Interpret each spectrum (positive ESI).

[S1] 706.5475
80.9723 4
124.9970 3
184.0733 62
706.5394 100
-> phosphatidylcholine; PC 30:0; C38H76NO8P; [M+H]+. Retention 6.1 min.
Annotated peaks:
706.5394: precursor
184.0733: C5H15NO4P+

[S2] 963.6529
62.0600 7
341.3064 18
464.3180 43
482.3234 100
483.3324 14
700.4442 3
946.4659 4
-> The ion is C46H97N2O14P2+. Class: Glycerophospholipids. Estimated probability 0.95. Retention 4.2 min.
Annotated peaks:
62.0600: C2H8NO+

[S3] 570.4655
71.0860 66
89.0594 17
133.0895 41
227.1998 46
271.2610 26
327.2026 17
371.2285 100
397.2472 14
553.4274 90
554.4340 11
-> The ion is C29H64NO9+. Class: Organooxygen compounds. Estimated probability 0.99. Retention 5.4 min.
Annotated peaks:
553.4274: C29H61O9+
371.2285: C16H35O9+
327.2026: C14H31O8+
271.2610: C17H35O2+
227.1998: C14H27O2+
89.0594: C4H9O2+
71.0860: C5H11+

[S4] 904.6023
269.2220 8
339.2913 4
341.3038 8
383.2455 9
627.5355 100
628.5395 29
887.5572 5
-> The ion is C47H87NO13P+. Class: Glycerophospholipids. Estimated probability 0.99. Retention 5.8 min.
Annotated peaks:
627.5355: C41H71O4+
341.3038: C21H41O3+

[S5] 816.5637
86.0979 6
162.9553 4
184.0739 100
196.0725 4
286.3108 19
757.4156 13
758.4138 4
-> Precursor ion composition C47H79NO8P+; no structure assigned. Retention 5.8 min.
Annotated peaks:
286.3108: C18H40NO+
184.0739: C5H15NO4P+

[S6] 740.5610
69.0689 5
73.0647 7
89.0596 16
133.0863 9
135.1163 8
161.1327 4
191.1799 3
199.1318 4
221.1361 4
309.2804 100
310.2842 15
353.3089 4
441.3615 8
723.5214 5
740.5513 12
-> Likely formula C38H74O12 ([M+NH4]+, ion C38H78NO12+). Class: Fatty Acyls. Estimated probability 0.95. Retention 4.0 min.
Annotated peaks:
740.5513: precursor
723.5214: C38H75O12+
309.2804: C20H37O2+
161.1327: C12H17+
135.1163: C10H15+
133.0863: C6H13O3+
89.0596: C4H9O2+
73.0647: C4H9O+
69.0689: C5H9+
Ranked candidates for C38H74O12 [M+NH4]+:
CCCCCCCCC=CCCCCCCCC(=O)OCCOCCOCCOCCOCCOCCOCCOCCOCCOCCO (in silico): 0.22
not listed: 0.78

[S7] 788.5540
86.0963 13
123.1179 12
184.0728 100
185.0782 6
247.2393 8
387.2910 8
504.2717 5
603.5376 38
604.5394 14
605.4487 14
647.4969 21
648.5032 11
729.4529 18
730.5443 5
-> phosphatidylserine; PS 36:2; C42H78NO10P; [M+H]+. Retention 5.9 min.
Annotated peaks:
603.5376: C39H71O4+
504.2717: C24H43NO8P+

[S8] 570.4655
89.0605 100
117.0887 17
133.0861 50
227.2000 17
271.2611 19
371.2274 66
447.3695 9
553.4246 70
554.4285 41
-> The ion is C29H64NO9+. Class: Organooxygen compounds. Estimated probability 0.97. Retention 4.4 min.
Annotated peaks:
554.4285: C28H60NO9+
371.2274: C16H35O9+
271.2611: C17H35O2+
227.2000: C14H27O2+
133.0861: C6H13O3+
89.0605: C4H9O2+

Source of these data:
MS platform: 6560 Q-TOF LC/MS
Study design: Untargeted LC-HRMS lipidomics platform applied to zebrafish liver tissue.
Run type: pooled QC
Dataset: Lipidomics of zebrafish liver tissues
